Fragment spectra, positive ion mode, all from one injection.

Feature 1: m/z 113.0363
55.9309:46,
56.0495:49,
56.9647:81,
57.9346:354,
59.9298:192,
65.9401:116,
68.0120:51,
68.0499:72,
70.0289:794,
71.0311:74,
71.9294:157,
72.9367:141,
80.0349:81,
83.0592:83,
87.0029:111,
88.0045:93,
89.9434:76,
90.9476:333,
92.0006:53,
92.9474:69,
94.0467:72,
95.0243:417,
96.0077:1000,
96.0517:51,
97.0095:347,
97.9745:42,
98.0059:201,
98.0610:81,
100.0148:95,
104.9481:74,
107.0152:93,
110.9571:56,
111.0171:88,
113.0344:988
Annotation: C4H5N2O2+; most likely C4H4N2O2 as [M+H]+. No structure assigned. RT 0.9 min.
Structure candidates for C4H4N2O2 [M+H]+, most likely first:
- 0.35 Uracil, O=c1cc[nH]c(=O)[nH]1
- 0.65 not listed
Peak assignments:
- 113.0344: C4H5N2O2+ (precursor)
- 96.0077: C4H2NO2+ (NH3 lost)
- 95.0243: C4H3N2O+ (H2O lost)
- 70.0289: C3H4NO+ (HNCO lost)
- 68.0120: C3H2NO+ (CH3NO lost)

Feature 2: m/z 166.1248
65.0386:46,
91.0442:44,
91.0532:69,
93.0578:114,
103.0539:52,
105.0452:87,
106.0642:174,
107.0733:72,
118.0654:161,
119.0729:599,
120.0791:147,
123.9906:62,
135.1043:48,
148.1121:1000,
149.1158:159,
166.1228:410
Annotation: Composition C10H16NO+; not identified further. Class: Pyridines and derivatives. RT 1.0 min.
Peak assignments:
- 166.1228: C10H16NO+ (precursor)
- 148.1121: C10H14N+ (H2O lost)
- 119.0729: C8H9N+•
- 118.0654: C8H8N+ (C2H8O lost)
- 106.0642: C7H8N+ (C3H8O lost)
- 103.0539: C8H7+ (C2H9NO lost)
- 93.0578: C6H7N+•
- 91.0532: C7H7+ (C3H9NO lost)
- 65.0386: C5H5+

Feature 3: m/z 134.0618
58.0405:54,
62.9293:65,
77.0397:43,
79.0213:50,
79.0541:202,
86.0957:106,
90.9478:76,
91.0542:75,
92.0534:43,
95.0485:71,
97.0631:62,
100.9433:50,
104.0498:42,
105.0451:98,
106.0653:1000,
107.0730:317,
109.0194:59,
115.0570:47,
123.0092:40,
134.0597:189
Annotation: C8H8NO+; most likely C8H7NO as [M+H]+. No structure assigned. RT 1.3 min.
Structure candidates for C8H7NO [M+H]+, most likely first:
- 0.07 2-Oxindole, O=C1Cc2ccccc2N1
- 0.04 3-methyl-6-azabicyclo[3.2.1]octa-1(8),2,4-trien-7-one, Cc1cc2cc(c1)C(=O)N2
- 0.89 not listed
Peak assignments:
- 134.0597: C8H8NO+ (precursor)
- 106.0653: C7H8N+ (CO lost)
- 104.0498: C7H6N+ (CH2O lost)
- 95.0485: C6H7O+ (C2HN lost)
- 91.0542: C7H7+ (HNCO lost)
- 79.0541: C6H7+ (C2HNO lost)

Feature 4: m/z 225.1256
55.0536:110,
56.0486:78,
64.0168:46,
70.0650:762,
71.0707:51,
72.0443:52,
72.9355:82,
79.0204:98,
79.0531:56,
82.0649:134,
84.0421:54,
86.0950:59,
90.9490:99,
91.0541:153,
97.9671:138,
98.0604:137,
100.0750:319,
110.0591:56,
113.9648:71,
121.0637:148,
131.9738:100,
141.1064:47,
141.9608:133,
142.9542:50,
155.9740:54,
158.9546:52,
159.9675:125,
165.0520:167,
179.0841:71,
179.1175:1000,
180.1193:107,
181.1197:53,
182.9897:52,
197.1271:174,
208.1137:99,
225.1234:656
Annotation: C11H17N2O3+; most likely C11H16N2O3 as [M+H]+. No structure assigned. RT 1.3 min.
Peak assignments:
- 225.1234: C11H17N2O3+ (precursor)
- 197.1271: C10H17N2O2+ (CO lost)
- 179.1175: C10H15N2O+ (CH2O2 lost)
- 121.0637: C8H9O+
- 110.0591: C6H8NO+
- 100.0750: C5H10NO+
- 98.0604: C5H8NO+
- 91.0541: C7H7+
- 82.0649: C5H8N+
- 79.0531: C6H7+
- 72.0443: C3H6NO+
- 70.0650: C4H8N+
- 56.0486: C3H6N+
- 55.0536: C4H7+

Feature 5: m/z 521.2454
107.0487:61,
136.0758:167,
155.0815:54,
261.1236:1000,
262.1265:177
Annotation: Composition C28H33N4O6+; not identified further. Class: Carboxylic acids and derivatives. RT 1.4 min.
Peak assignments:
- 261.1236: C14H17N2O3+
- 155.0815: C7H11N2O2+
- 136.0758: C8H10NO+
- 107.0487: C7H7O+

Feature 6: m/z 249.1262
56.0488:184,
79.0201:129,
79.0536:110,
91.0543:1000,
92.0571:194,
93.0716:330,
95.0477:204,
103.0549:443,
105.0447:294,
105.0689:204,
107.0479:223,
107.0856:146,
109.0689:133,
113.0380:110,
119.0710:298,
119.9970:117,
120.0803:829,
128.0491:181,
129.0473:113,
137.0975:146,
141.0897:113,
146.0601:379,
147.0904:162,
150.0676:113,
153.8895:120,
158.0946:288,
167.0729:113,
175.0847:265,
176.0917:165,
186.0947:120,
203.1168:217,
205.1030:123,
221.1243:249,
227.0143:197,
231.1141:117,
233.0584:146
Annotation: C13H17N2O3+; most likely C13H16N2O3 as [M+H]+. No structure assigned. RT 1.5 min.
Peak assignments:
- 203.1168: C12H15N2O+ (CH2O2 lost)
- 167.0729: C12H9N+•
- 150.0676: C9H10O2+•
- 147.0904: C9H11N2+
- 146.0601: C9H8NO+
- 141.0897: C8H13O2+
- 128.0491: C9H6N+
- 120.0803: C8H10N+
- 119.0710: C5H11O3+
- 113.0380: C9H5+
- 107.0856: C8H11+
- 107.0479: C7H7O+
- 105.0689: C8H9+
- 105.0447: C6H5N2+
- 103.0549: C8H7+
- 91.0543: C7H7+
- 79.0536: C6H7+
- 56.0488: C3H6N+

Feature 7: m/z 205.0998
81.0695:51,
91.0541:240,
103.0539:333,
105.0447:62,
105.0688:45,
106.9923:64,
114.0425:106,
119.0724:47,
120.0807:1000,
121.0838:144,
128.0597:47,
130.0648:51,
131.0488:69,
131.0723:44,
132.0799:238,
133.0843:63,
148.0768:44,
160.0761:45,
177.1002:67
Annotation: C11H13N2O2+; most likely C11H12N2O2 as [M+H]+. No structure assigned. Class: Carboxylic acids and derivatives. RT 1.5 min.
Structure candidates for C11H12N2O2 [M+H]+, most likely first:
- 0.30 O=C1CNC(=O)C(Cc2ccccc2)N1
- 0.07 2-(aminomethyl)-4-benzyl-4H-1,3-oxazol-5-one, NCC1=NC(Cc2ccccc2)C(=O)O1
- 0.04 NC1=NC(Cc2ccccc2)C(=O)OC1 (in silico)
- 0.59 not listed
Peak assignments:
- 160.0761: C10H10NO+ (CH3NO lost)
- 132.0799: C9H10N+ (C2H3NO2 lost)
- 131.0488: C9H7O+ (C2H6N2O lost)
- 130.0648: C9H8N+ (C2H5NO2 lost)
- 120.0807: C8H10N+ (C3H3NO2 lost)
- 105.0688: C8H9+
- 105.0447: C6H5N2+
- 103.0539: C8H7+
- 91.0541: C7H7+
- 81.0695: C6H9+

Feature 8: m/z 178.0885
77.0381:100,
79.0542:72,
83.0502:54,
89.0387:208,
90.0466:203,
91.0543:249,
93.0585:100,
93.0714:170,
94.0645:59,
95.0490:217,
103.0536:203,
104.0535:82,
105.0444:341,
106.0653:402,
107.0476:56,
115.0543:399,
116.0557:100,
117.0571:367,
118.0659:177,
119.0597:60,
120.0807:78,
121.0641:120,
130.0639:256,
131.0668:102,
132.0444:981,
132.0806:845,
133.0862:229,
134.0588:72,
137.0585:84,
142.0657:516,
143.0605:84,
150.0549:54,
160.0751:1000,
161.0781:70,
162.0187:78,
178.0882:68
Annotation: C10H12NO2+; most likely C10H11NO2 as [M+H]+. No structure assigned. RT 1.7 min.
Structure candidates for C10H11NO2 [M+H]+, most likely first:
- 0.14 3-hydroxy-1,3,4,5-tetrahydro-1-benzazepin-2-one, O=C1Nc2ccccc2CCC1O
- 0.04 3-(2-hydroxyethyl)-1,3-dihydroindol-2-one, O=C1Nc2ccccc2C1CCO
- 0.82 not listed
Peak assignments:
- 160.0751: C10H10NO+ (H2O lost)
- 150.0549: C8H8NO2+ (C2H4 lost)
- 142.0657: C10H8N+ (2 H2O lost)
- 137.0585: C8H9O2+ (C2H3N lost)
- 134.0588: C8H8NO+ (C2H4O lost)
- 132.0806: C9H10N+ (CH2O2 lost)
- 132.0444: C8H6NO+ (C2H6O lost)
- 130.0639: C9H8N+ (CH4O2 lost)
- 121.0641: C8H9O+ (C2H3NO lost)
- 120.0807: C8H10N+ (C2H2O2 lost)
- 118.0659: C8H8N+ (C2H4O2 lost)
- 117.0571: C8H7N+•
- 115.0543: C9H7+ (CH5NO2 lost)
- 106.0653: C7H8N+ (C3H4O2 lost)
- 103.0536: C8H7+ (C2H5NO2 lost)
- 95.0490: C6H7O+ (C4H5NO lost)
- 94.0645: C6H8N+ (C4H4O2 lost)
- 91.0543: C7H7+ (C3H5NO2 lost)
- 90.0466: C7H6+•
- 89.0387: C7H5+ (C3H7NO2 lost)
- 79.0542: C6H7+ (C4H5NO2 lost)
- 77.0381: C6H5+

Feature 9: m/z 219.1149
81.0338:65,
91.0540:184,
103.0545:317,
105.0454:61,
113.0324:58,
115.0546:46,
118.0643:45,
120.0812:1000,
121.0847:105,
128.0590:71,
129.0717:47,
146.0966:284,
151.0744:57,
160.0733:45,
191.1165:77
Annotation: C12H15N2O2+; most likely C12H14N2O2 as [M+H]+. No structure assigned. Class: Carboxylic acids and derivatives. RT 1.9 min.
Structure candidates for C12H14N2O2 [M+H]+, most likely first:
- 0.45 Cyclo(L-Phe-Ala), CC1NC(=O)C(Cc2ccccc2)NC1=O
- 0.55 not listed
Peak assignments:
- 191.1165: C11H15N2O+ (CO lost)
- 151.0744: C9H11O2+ (C3H4N2 lost)
- 146.0966: C10H12N+ (C2H3NO2 lost)
- 120.0812: C8H10N+ (C4H5NO2 lost)
- 118.0643: C8H8N+
- 115.0546: C9H7+
- 105.0454: C6H5N2+
- 103.0545: C8H7+
- 91.0540: C7H7+
- 81.0338: C5H5O+

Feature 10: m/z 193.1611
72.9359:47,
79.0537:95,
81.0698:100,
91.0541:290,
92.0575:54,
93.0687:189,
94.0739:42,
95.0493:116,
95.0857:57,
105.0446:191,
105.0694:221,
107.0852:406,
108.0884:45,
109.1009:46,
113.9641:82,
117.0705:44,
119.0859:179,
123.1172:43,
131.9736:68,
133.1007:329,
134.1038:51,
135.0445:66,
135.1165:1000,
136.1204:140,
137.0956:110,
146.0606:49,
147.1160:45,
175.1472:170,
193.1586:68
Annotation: Composition C13H21O+; not identified further. RT 1.9 min.
Peak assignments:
- 193.1586: C13H21O+ (precursor)
- 175.1472: C13H19+ (H2O lost)
- 147.1160: C11H15+ (C2H6O lost)
- 137.0956: C9H13O+ (C4H8 lost)
- 135.1165: C10H15+ (C3H6O lost)
- 123.1172: C9H15+ (C4H6O lost)
- 119.0859: C9H11+ (C4H10O lost)
- 109.1009: C8H13+ (C5H8O lost)
- 107.0852: C8H11+ (C5H10O lost)
- 105.0694: C8H9+ (C5H12O lost)
- 95.0857: C7H11+ (C6H10O lost)
- 95.0493: C6H7O+ (C7H14 lost)
- 93.0687: C7H9+
- 91.0541: C7H7+
- 81.0698: C6H9+
- 79.0537: C6H7+

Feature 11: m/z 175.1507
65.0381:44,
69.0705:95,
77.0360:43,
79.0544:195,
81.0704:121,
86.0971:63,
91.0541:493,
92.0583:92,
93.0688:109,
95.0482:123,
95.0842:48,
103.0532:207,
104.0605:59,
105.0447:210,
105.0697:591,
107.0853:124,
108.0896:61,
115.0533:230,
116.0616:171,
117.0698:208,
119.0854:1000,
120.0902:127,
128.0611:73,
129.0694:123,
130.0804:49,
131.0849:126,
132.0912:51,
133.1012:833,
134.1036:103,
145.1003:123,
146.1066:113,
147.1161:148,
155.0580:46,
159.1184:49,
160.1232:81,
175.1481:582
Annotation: Composition C13H19+; not identified further. RT 1.9 min.
Peak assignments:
- 175.1481: C13H19+ (precursor)
- 147.1161: C11H15+ (C2H4 lost)
- 145.1003: C11H13+ (C2H6 lost)
- 131.0849: C10H11+ (C3H8 lost)
- 119.0854: C9H11+ (C4H8 lost)
- 117.0698: C9H9+ (C4H10 lost)
- 107.0853: C8H11+ (C5H8 lost)
- 105.0697: C8H9+ (C5H10 lost)
- 103.0532: C8H7+ (C5H12 lost)
- 95.0842: C7H11+ (C6H8 lost)
- 93.0688: C7H9+ (C6H10 lost)
- 91.0541: C7H7+ (C6H12 lost)
- 81.0704: C6H9+ (C7H10 lost)
- 79.0544: C6H7+ (C7H12 lost)
- 69.0705: C5H9+
- 65.0381: C5H5+

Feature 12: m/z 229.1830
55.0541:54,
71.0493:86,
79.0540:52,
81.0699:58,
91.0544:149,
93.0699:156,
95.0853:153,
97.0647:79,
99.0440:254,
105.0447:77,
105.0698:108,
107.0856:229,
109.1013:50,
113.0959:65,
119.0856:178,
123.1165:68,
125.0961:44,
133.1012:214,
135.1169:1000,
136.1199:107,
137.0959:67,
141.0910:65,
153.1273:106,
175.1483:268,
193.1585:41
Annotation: C13H25O3+; most likely C13H24O3 as [M+H]+. No structure assigned. RT 1.9 min.
Peak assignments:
- 193.1585: C13H21O+ (2 H2O lost)
- 175.1483: C13H19+ (3 H2O lost)
- 153.1273: C10H17O+ (C3H8O2 lost)
- 141.0910: C8H13O2+ (C5H12O lost)
- 135.1169: C10H15+ (C3H10O3 lost)
- 125.0961: C8H13O+
- 123.1165: C9H15+
- 119.0856: C9H11+
- 113.0959: C7H13O+
- 109.1013: C8H13+
- 107.0856: C8H11+
- 105.0698: C8H9+
- 99.0440: C5H7O2+
- 97.0647: C6H9O+
- 95.0853: C7H11+
- 93.0699: C7H9+
- 91.0544: C7H7+
- 81.0699: C6H9+
- 79.0540: C6H7+
- 71.0493: C4H7O+
- 55.0541: C4H7+

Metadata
Species: Stachybotrys
Mass spectrometer: Xevo G2 Q-Tof
Run details: treatment: SAHA (HDAC inhibitor)
Dataset: Stachybotrys at
